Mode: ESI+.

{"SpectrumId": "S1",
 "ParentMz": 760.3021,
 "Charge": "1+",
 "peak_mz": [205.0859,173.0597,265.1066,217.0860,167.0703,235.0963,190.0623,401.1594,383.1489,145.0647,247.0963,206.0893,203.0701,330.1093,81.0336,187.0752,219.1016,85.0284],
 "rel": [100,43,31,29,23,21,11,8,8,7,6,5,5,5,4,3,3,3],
 "ann": ["C12H13O3+","C11H9O2+","C14H17O5+","C13H13O3+","C9H11O3+","C13H15O4+","C11H10O3+•","C22H25O7+","C22H23O6+","C10H9O+","C14H15O4+","","C12H11O3+","","C5H5O+","C12H11O2+","C13H15O3+","C4H5O2+"]}
Annotation: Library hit: Eleutheroside E; C34H46O18; [M+NH4]+; COc1cc(C2OCC3C(c4cc(OC)c(OC5OC(CO)C(O)C(O)C5O)c(OC)c4)OCC23)cc(OC)c1OC1OC(CO)C(O)C(O)C1O. Stereochemistry is not determined. Compound class: Lignan glycosides. tR 2.0 min.

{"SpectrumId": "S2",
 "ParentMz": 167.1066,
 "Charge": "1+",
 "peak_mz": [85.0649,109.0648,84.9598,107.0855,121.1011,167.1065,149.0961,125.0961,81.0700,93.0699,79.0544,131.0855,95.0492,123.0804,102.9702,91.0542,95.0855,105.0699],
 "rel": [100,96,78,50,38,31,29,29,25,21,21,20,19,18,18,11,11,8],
 "ann": ["C5H9O+","C7H9O+","","C8H11+","C9H13+","C10H15O2+ (precursor)","C10H13O+","C8H13O+","C6H9+","C7H9+","C6H7+","C10H11+","C6H7O+","C8H11O+","","C7H7+","C7H11+","C8H9+"]}
Annotation: Composition C10H15O2+; not identified further. Possibly formed in the source. tR 2.0 min.

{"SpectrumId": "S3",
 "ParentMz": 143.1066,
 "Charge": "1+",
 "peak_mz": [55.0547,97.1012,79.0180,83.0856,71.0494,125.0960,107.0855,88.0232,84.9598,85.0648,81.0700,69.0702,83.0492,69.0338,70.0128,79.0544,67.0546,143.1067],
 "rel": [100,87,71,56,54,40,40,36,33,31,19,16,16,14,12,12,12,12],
 "ann": ["C4H7+","C7H13+","","C6H11+","C4H7O+","C8H13O+","C8H11+","","","C5H9O+","C6H9+","C5H9+","C5H7O+","C4H5O+","","C6H7+","C5H7+","C8H15O2+ (precursor)"]}
Annotation: Composition C8H15O2+; not identified further. tR 2.0 min.

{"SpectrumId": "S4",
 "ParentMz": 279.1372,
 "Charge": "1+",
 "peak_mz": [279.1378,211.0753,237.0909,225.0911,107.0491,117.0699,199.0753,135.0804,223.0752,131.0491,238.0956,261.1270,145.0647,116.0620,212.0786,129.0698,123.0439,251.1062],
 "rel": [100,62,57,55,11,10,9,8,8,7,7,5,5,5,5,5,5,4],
 "ann": ["C19H19O2+ (precursor)","C14H11O2+","C16H13O2+","C15H13O2+","C7H7O+","C9H9+","C13H11O2+","C9H11O+","C15H11O2+","C9H7O+","","C19H17O+","C10H9O+","","","C10H9+","C7H7O2+","C17H15O2+"]}
Annotation: Likely formula C19H18O2 ([M+H]+, ion C19H19O2+). tR 2.0 min.
Ranked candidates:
Oc1ccc2cc1Oc1ccc(cc1)CCC=CC=CC2 as [M+H]+ 0.30
Oc1ccc2cc1Oc1ccc(cc1)CCC=CC(O)CC2 as [M+H-H2O]+ 0.05
none of these 0.65

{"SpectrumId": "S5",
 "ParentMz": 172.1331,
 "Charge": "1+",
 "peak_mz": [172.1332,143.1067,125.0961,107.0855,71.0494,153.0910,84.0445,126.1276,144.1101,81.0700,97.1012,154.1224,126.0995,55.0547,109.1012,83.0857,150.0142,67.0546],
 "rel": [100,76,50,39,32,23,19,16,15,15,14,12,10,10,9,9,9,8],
 "ann": ["C9H18NO2+ (precursor)","C8H15O2+","C8H13O+","C8H11+","C4H7O+","","C4H6NO+","C8H16N+","","C6H9+","C7H13+","C9H16NO+","","C4H7+","C8H13+","C6H11+","","C5H7+"]}
Annotation: Composition C9H18NO2+; not identified further. tR 2.0 min.

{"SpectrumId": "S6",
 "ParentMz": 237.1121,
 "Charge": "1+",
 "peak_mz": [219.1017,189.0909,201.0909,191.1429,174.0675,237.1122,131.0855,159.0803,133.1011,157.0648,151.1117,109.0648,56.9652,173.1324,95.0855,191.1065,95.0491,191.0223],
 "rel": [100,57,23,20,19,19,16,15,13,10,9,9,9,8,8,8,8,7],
 "ann": ["C13H15O3+","C12H13O2+","C13H13O2+","","C11H10O2+•","C13H17O4+ (precursor)","C10H11+","C11H11O+","C10H13+","C11H9O+","C10H15O+","C7H9O+","","","C7H11+","C12H15O2+","C6H7O+",""]}
Annotation: Composition C13H17O4+; not identified further. tR 2.0 min.

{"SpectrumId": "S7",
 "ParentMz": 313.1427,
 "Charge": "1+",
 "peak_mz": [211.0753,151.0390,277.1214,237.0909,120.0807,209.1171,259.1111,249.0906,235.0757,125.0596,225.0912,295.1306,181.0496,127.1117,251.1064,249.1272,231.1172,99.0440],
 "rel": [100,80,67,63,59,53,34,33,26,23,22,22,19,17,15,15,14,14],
 "ann": ["C14H11O2+","C8H7O3+","C19H17O2+","C16H13O2+","","C12H17O3+","C19H15O+","C17H13O2+","C16H11O2+","C7H9O2+","C15H13O2+","","C9H9O4+","C8H15O+","C17H15O2+","C18H17O+","C18H15+","C5H7O2+"]}
Annotation: Precursor ion composition C19H21O4+; no structure assigned. tR 2.1 min.

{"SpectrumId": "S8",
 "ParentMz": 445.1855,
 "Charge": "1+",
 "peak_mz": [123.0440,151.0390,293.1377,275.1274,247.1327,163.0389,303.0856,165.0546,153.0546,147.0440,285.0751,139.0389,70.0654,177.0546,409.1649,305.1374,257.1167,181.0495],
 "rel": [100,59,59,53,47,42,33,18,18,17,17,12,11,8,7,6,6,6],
 "ann": ["C7H7O2+","C8H7O3+","C16H21O5+","C16H19O4+","C15H19O3+","C9H7O3+","C16H15O6+","C9H9O3+","C8H9O3+","C9H7O2+","C16H13O5+","C7H7O3+","","C10H9O3+","C24H25O6+","C17H21O5+","C16H17O3+","C9H9O4+"]}
Annotation: The ion is best explained as C24H29O8+. tR 2.1 min.

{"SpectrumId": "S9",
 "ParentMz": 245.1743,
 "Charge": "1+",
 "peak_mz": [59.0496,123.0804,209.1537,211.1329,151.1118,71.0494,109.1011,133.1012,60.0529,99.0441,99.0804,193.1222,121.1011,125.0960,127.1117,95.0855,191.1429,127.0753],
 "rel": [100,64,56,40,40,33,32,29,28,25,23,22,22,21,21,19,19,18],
 "ann": ["C3H7O+","C8H11O+","C13H21O2+","C12H19O3+","C10H15O+","C4H7O+","C8H13+","C10H13+","","C5H7O2+","C6H11O+","C12H17O2+","C9H13+","C8H13O+","C8H15O+","C7H11+","C13H19O+","C7H11O2+"]}
Annotation: Likely formula C13H24O4 ([M+H]+, ion C13H25O4+). tR 2.1 min.

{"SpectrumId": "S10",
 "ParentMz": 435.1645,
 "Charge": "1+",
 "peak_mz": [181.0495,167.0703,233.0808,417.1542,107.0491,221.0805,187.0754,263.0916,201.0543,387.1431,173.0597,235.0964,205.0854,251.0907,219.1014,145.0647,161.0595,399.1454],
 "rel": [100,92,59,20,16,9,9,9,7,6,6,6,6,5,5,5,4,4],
 "ann": ["C9H9O4+","C9H11O3+","C13H13O4+","C22H25O8+","C7H7O+","C12H13O4+","C12H11O2+","C14H15O5+","C12H9O3+","C21H23O7+","C11H9O2+","C13H15O4+","C12H13O3+","C13H15O5+","C13H15O3+","C10H9O+","C10H9O2+",""]}
Annotation: Likely formula C22H26O9 ([M+H]+, ion C22H27O9+). Class: Furanoid lignans. tR 2.1 min.
Ranked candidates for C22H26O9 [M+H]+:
Ciwujiatone, COc1cc(C(=O)C2COC(c3cc(OC)c(O)c(OC)c3)C2CO)cc(OC)c1O 0.45
COc1cc(C2OCC3C2COC3(O)c2cc(OC)c(O)c(OC)c2)cc(OC)c1O (in silico) 0.03
none of these 0.52

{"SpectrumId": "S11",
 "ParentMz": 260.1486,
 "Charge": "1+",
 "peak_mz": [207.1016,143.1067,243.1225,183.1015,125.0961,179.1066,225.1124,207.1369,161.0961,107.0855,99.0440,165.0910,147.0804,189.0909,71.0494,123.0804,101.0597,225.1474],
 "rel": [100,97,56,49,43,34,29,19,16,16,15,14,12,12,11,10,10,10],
 "ann": ["C12H15O3+","C8H15O2+","C12H19O5+","C10H15O3+","C8H13O+","C11H15O2+","C12H17O4+","","C11H13O+","C8H11+","C5H7O2+","C10H13O2+","C10H11O+","C12H13O2+","C4H7O+","C8H11O+","C5H9O2+",""]}
Annotation: Likely formula C12H18O5 ([M+NH4]+, ion C12H22NO5+). tR 2.1 min.

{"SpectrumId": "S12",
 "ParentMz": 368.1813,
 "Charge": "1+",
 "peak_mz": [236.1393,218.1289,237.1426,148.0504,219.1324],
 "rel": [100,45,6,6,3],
 "ann": ["C12H18N3O2+","C12H16N3O+","","C7H6N3O+",""]}
Annotation: Likely formula C17H25N3O6 ([M+H]+, ion C17H26N3O6+). Class: Pyrimidine nucleosides. tR 2.1 min.
Ranked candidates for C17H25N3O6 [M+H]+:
CCCCCC(O)c1cnc2ccn(C3OC(CO)C(O)C3O)c(=O)n12 (in silico) 0.15
none of these 0.85

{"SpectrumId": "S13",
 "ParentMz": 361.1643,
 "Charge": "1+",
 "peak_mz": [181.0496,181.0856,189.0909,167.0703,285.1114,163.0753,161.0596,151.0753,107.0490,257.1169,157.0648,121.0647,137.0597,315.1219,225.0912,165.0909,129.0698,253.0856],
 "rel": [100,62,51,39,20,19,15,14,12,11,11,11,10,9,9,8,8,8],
 "ann": ["C9H9O4+","C10H13O3+","C12H13O2+","C9H11O3+","C17H17O4+","C10H11O2+","C10H9O2+","C9H11O2+","C7H7O+","C16H17O3+","C11H9O+","C8H9O+","C8H9O2+","C18H19O5+","C15H13O2+","C10H13O2+","C10H9+",""]}
Annotation: Composition C20H25O6+; not identified further. tR 2.1 min.

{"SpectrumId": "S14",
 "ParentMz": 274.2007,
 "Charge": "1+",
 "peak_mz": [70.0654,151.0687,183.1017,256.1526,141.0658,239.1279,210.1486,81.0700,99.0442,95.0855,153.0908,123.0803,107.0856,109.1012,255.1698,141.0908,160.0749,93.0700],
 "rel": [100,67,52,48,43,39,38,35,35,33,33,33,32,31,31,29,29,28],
 "ann": ["","","","","","","C12H20NO2+","C6H9+","C5H7O2+","C7H11+","","C8H11O+","C8H11+","C8H13+","","C8H13O2+","","C7H9+"]}
Annotation: Composition C14H28NO4+; not identified further. tR 2.2 min.

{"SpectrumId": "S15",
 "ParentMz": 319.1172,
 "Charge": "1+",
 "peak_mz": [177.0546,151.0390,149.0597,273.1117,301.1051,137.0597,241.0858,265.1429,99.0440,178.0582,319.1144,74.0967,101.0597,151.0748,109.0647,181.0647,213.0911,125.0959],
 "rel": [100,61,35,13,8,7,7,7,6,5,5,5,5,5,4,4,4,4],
 "ann": ["C10H9O3+","C8H7O3+","C9H9O2+","C16H17O4+","","C8H9O2+","C15H13O3+","","C5H7O2+","","C17H19O6+ (precursor)","","C5H9O2+","C9H11O2+","C7H9O+","","",""]}
Annotation: Likely formula C17H18O6 ([M+H]+, ion C17H19O6+). tR 2.2 min.
Ranked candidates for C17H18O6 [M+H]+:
COc1cc(C(=O)C(CO)c2ccc(O)c(OC)c2)ccc1O 0.41
Erone, COc1cc(C(=O)C(CO)Oc2ccccc2OC)ccc1O 0.18
COc1ccc(C(=O)C(O)Cc2ccc(O)c(OC)c2)c(O)c1 0.07
COc1ccc(O)c(C(=O)C(CO)c2ccc(OC)c(O)c2)c1 0.04
none of these 0.30

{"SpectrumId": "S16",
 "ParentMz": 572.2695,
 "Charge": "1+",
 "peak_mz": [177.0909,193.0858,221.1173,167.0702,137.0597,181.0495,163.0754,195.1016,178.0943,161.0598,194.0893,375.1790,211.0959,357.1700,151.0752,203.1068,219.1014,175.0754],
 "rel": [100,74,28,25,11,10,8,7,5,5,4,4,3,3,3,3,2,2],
 "ann": ["C11H13O2+","C11H13O3+","C13H17O3+","C9H11O3+","C8H9O2+","C9H9O4+","C10H11O2+","C11H15O3+","","C10H9O2+","","","","","","","",""]}
Annotation: Likely formula C27H38O12 ([M+NH4]+, ion C27H42NO12+). tR 2.2 min.

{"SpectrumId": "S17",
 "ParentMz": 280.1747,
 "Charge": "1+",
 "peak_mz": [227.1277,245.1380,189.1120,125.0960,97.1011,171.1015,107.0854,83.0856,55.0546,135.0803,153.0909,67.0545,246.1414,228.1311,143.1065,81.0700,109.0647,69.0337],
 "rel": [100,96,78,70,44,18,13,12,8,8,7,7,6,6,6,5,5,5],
 "ann": ["C12H19O4+","C12H21O5+","C9H17O4+","C8H13O+","C7H13+","C9H15O3+","C8H11+","C6H11+","C4H7+","C9H11O+","C9H13O2+","C5H7+","","","C8H15O2+","C6H9+","C7H9O+","C4H5O+"]}
Annotation: Likely formula C12H22O6 ([M+NH4]+, ion C12H26NO6+). tR 2.2 min.

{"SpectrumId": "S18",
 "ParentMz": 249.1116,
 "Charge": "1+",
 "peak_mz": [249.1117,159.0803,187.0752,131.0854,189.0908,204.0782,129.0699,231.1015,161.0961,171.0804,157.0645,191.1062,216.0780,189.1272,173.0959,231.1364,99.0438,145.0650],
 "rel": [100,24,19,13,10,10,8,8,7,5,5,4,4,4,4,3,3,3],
 "ann": ["C14H17O4+ (precursor)","C11H11O+","C12H11O2+","C10H11+","C12H13O2+","C12H12O3+•","C10H9+","C14H15O3+","C11H13O+","C12H11O+","C11H9O+","C12H15O2+","C13H12O3+•","","C12H13O+","","C5H7O2+","C10H9O+"]}
Annotation: Composition C14H17O4+; not identified further. tR 2.2 min.

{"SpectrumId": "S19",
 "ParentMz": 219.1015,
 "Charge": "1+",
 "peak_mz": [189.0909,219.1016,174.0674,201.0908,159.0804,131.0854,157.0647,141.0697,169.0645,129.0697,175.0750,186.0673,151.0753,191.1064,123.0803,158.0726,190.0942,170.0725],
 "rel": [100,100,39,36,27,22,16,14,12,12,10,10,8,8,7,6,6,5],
 "ann": ["C12H13O2+","C13H15O3+ (precursor)","C11H10O2+•","C13H13O2+","C11H11O+","C10H11+","C11H9O+","C11H9+","C12H9O+","C10H9+","C11H11O2+","C12H10O2+•","C9H11O2+","C12H15O2+","C8H11O+","","",""]}
Annotation: Composition C13H15O3+; not identified further. tR 2.2 min.

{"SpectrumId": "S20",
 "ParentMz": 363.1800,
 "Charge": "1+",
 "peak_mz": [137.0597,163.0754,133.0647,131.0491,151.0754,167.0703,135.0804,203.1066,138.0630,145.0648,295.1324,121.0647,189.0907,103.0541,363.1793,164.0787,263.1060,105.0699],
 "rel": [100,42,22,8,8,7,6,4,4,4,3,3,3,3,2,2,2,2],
 "ann": ["C8H9O2+","C10H11O2+","C9H9O+","C9H7O+","C9H11O2+","","C9H11O+","C13H15O2+","","C10H9O+","","","C12H13O2+","C8H7+","C20H27O6+ (precursor)","","","C8H9+"]}
Annotation: Tentative: Secoisolariciresinol (C20H26O6, [M+H]+), COc1cc(CC(CO)C(CO)Cc2ccc(O)c(OC)c2)ccc1O, or a close isomer. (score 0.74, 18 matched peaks). tR 2.2 min.

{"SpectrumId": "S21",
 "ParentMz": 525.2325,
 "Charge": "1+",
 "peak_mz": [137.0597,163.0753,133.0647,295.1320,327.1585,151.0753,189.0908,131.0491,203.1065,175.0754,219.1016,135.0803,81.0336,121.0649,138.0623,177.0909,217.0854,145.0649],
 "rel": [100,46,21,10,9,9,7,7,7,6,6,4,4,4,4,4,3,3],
 "ann": ["C8H9O2+","C10H11O2+","C9H9O+","","C20H23O4+","C9H11O2+","C12H13O2+","C9H7O+","C13H15O2+","C11H11O2+","C13H15O3+","","","","","","",""]}
Annotation: Composition C26H37O11+; not identified further. Class: Lignan glycosides. tR 2.2 min.

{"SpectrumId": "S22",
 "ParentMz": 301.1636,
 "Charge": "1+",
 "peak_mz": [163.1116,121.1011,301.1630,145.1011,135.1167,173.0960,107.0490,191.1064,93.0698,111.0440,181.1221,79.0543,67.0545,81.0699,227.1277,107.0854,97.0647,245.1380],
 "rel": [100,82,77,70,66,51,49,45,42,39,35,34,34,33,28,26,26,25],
 "ann": ["C11H15O+","C9H13+","C15H25O6+ (precursor)","C11H13+","C10H15+","C12H13O+","C7H7O+","C12H15O2+","C7H9+","C6H7O2+","C11H17O2+","C6H7+","C5H7+","C6H9+","C12H19O4+","C8H11+","C6H9O+","C12H21O5+"]}
Annotation: Composition C15H25O6+; not identified further. tR 2.2 min.

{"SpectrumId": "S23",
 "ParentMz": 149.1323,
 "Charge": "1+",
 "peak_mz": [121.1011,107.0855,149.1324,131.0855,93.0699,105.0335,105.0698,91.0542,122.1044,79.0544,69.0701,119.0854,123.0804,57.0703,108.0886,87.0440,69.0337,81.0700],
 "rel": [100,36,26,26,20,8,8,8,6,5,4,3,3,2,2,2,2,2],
 "ann": ["C9H13+","C8H11+","C11H17+ (precursor)","","C7H9+","","C8H9+","C7H7+","","C6H7+","","","","","","","",""]}
Annotation: Composition C11H17+; not identified further. tR 2.2 min.

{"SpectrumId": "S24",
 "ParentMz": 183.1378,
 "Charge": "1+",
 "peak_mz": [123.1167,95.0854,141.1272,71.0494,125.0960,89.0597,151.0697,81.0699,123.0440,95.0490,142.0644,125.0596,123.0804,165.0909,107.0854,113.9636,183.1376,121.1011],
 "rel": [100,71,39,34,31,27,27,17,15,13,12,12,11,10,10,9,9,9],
 "ann": ["C9H15+","C7H11+","C9H17O+","C4H7O+","C8H13O+","","","C6H9+","","C6H7O+","","C7H9O2+","C8H11O+","","C8H11+","","C11H19O2+ (precursor)","C9H13+"]}
Annotation: Composition C11H19O2+; not identified further. tR 2.2 min.

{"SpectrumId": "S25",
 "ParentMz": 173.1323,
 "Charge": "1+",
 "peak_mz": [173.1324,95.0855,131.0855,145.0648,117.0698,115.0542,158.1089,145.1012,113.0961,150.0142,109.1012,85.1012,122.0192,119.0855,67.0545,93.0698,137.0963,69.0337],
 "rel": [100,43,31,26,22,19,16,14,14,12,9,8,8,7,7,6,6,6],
 "ann": ["C13H17+ (precursor)","C7H11+","C10H11+","","C9H9+","C9H7+","C12H14+•","C11H13+","","","C8H13+","C6H13+","","C9H11+","C5H7+","C7H9+","",""]}
Annotation: Composition C13H17+; not identified further. tR 2.2 min.

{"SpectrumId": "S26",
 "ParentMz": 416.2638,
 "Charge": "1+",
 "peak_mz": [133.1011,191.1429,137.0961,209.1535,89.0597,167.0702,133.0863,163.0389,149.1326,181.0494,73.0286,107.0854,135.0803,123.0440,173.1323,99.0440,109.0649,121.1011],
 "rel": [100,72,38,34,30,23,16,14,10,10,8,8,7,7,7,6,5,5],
 "ann": ["C10H13+","C13H19O+","C9H13O+","C13H21O2+","C4H9O2+","C9H11O3+","C6H13O3+","C9H7O3+","C11H17+","C9H9O4+","C3H5O2+","C8H11+","C9H11O+","C7H7O2+","C13H17+","C5H7O2+","C7H9O+","C9H13+"]}
Annotation: Likely formula C21H34O7 ([M+NH4]+, ion C21H38NO7+). tR 2.2 min.

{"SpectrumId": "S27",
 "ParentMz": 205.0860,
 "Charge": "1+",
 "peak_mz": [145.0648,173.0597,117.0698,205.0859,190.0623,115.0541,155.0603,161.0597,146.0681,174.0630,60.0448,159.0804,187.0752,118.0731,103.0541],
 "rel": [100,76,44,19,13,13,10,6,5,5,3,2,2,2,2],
 "ann": ["C10H9O+","C11H9O2+","C9H9+","C12H13O3+ (precursor)","C11H10O3+•","C9H7+","","C10H9O2+","","","","","","",""]}
Annotation: Composition C12H13O3+; not identified further. tR 2.3 min.

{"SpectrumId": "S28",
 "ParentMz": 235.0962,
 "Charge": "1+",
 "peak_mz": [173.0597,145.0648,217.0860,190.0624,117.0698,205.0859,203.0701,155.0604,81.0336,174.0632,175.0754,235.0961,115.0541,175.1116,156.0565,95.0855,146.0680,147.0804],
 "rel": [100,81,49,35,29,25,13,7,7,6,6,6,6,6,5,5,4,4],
 "ann": ["C11H9O2+","C10H9O+","C13H13O3+","C11H10O3+•","C9H9+","C12H13O3+","C12H11O3+","","C5H5O+","","C11H11O2+","C13H15O4+ (precursor)","C9H7+","","","C7H11+","","C10H11O+"]}
Annotation: Composition C13H15O4+; not identified further. tR 2.3 min.

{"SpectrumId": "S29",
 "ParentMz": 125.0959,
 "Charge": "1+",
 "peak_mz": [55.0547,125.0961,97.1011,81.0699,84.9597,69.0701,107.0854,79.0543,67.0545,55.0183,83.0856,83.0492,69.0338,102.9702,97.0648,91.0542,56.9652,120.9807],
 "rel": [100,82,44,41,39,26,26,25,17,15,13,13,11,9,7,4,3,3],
 "ann": ["C4H7+","C8H13O+ (precursor)","C7H13+","C6H9+","","C5H9+","C8H11+","C6H7+","C5H7+","C3H3O+","C6H11+","C5H7O+","C4H5O+","","C6H9O+","C7H7+","",""]}
Annotation: Composition C8H13O+; not identified further. tR 2.3 min.

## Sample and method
Source given for the study: environmental samples
Mass spectrometer: Q Exactive
Preparation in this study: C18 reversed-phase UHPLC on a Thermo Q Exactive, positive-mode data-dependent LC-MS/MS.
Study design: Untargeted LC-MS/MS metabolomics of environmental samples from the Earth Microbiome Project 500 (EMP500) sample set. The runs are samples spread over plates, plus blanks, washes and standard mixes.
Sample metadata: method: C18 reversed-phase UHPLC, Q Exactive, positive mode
Data set: EMP 500 Metabolomics
Keywords: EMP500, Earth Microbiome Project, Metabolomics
